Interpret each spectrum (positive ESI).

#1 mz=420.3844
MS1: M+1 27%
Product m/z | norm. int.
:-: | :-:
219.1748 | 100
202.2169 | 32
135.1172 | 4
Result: The ion is C27H50NO2+. Likely class: Benzene and substituted derivatives. Estimated probability 0.98. Retention 1.9 min. CE 27.5.
Chance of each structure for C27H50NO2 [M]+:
- CCCCCCCCCOC[N+](C)(C)Cc1cc(C(C)(C)C)c(O)c(C(C)(C)C)c1: 0.18
- other: 0.82
Peaks:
- 202.2169 C12H28NO+
- 219.1748 C15H23O+

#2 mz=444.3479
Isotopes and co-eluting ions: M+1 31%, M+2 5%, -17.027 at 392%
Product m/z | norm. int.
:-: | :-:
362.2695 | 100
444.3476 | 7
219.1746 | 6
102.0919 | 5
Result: Ion C28H46NO3+, likely [M+H]+ of C28H45NO3; structure open. Estimated probability 0.79. Retention 1.4 min. CE 27.5.
Chance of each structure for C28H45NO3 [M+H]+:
- CC(C)(C)c1cc(CCC(=O)OCCN2C(C)(C)C=CCC2(C)C)cc(C(C)(C)C)c1O (in silico): 0.18
- other: 0.82
Peaks:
- 102.0919 C5H12NO+
- 219.1746 C15H23O+
- 362.2695 C22H36NO3+ (C6H10 lost)
- 444.3476 C28H46NO3+ precursor

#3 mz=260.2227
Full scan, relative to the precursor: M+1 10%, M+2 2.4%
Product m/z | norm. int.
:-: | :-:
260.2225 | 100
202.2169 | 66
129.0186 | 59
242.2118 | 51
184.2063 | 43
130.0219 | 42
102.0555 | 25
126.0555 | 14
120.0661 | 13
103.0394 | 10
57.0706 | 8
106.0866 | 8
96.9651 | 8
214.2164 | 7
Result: Ion C14H30NO3+, likely [M+H]+ of C14H29NO3; structure open. Estimated probability 0.91. Retention 1.5 min. CE 27.5.
Chance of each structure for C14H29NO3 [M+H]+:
- CCCCCCCCCCN(CCO)C(=O)CO (in silico): 0.17
- other: 0.83
Peaks:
- 57.0706 C4H9+
- 102.0555 C4H8NO2+
- 103.0394 C4H7O3+
- 106.0866 C4H12NO2+
- 120.0661 C4H10NO3+
- 184.2063 C12H26N+ (C2H4O3 lost)
- 202.2169 C12H28NO+ (C2H2O2 lost)
- 242.2118 C14H28NO2+ (H2O lost)
- 260.2225 C14H30NO3+ precursor

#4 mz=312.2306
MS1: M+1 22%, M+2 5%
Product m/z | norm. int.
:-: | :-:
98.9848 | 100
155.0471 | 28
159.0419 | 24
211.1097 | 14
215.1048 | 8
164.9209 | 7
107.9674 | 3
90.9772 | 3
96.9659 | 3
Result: The ion is C16H35KNO2+. Another ion of the same compound would help confirm this. Estimated probability 0.92. Retention 1.9 min. CE 27.5.
Peaks:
- 98.9848 C2H4KO2+
- 155.0471 C6H12KO2+
- 211.1097 C10H20KO2+

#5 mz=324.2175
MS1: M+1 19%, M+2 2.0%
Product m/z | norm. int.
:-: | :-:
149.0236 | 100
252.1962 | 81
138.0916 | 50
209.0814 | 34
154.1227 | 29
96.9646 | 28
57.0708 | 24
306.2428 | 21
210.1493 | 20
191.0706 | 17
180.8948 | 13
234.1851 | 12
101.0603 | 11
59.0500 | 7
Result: The ion is C18H30NO4+. Estimated probability 0.95. Retention 1.8 min. CE 27.5.
Peaks:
- 57.0708 C4H9+
- 59.0500 C3H7O+
- 101.0603 C5H9O2+
- 138.0916 C8H12NO+
- 149.0236 C8H5O3+
- 154.1227 C9H16NO+
- 209.0814 C11H13O4+
- 210.1493 C12H20NO2+
- 252.1962 C15H26NO2+ (C3H4O2 lost)

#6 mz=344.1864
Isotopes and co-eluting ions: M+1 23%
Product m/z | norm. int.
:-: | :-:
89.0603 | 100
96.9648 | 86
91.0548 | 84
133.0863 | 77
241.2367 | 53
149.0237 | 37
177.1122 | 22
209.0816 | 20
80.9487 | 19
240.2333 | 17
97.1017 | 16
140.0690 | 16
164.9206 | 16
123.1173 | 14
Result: The ion is C20H26NO4+. Estimated probability 1.00. Retention 1.7 min. CE 27.5.
Peaks:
- 91.0548 C7H7+
- 97.1017 C7H13+
- 123.1173 C9H15+
- 149.0237 C8H5O3+
- 209.0816 C11H13O4+

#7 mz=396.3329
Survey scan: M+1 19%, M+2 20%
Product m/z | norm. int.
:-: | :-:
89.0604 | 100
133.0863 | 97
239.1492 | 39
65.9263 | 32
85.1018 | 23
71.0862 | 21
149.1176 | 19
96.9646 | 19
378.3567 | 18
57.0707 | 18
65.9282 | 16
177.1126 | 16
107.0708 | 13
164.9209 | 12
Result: Ion C20H46NO6+, likely [M+NH4]+ of C20H42O6; structure open. Estimated probability 0.95. Retention 2.0 min. CE 27.5.
Chance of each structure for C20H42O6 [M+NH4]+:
- 2-[2-[2-[2-(2-decoxyethoxy)ethoxy]ethoxy]ethoxy]ethanol, CCCCCCCCCCOCCOCCOCCOCCOCCO: 0.40
- CCCCCCCCC(C)OCCOCCOCCOCCOCCO: 0.11
- CCCCCCCC(CC)OCCOCCOCCOCCOCCO: 0.06
- other: 0.43
Peaks:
- 57.0707 C4H9+
- 71.0862 C5H11+
- 85.1018 C6H13+
- 89.0604 C4H9O2+
- 107.0708 C4H11O3+
- 133.0863 C6H13O3+
- 149.1176 C7H17O3+
- 177.1126 C8H17O4+
- 239.1492 C10H23O6+

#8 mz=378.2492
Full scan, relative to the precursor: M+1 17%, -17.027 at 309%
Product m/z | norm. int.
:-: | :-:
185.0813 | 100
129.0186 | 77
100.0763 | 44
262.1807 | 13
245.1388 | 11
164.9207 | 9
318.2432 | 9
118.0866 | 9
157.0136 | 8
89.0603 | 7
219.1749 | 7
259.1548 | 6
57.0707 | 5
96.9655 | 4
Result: The ion is C18H36NO7+. Likely class: Carboxylic acids and derivatives. Estimated probability 0.92. Retention 1.4 min. CE 27.5.
Peaks:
- 57.0707 C4H9+
- 89.0603 C4H9O2+
- 129.0186 C5H5O4+
- 157.0136 C6H5O5+
- 185.0813 C9H13O4+
- 219.1749 C15H23O+
- 245.1388 C12H21O5+
- 259.1548 C13H23O5+
- 262.1807 C16H24NO2+

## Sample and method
Organism: Homo sapiens
Mass spectrometer: Thermo Q Exactive Orbitrap
Study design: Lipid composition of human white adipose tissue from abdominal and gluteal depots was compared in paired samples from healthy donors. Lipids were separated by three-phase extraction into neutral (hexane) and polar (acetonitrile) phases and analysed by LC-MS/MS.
Material: adipose tissue
Extract: acetonitrile phase (polar lipids)
Clinical group: healthy
This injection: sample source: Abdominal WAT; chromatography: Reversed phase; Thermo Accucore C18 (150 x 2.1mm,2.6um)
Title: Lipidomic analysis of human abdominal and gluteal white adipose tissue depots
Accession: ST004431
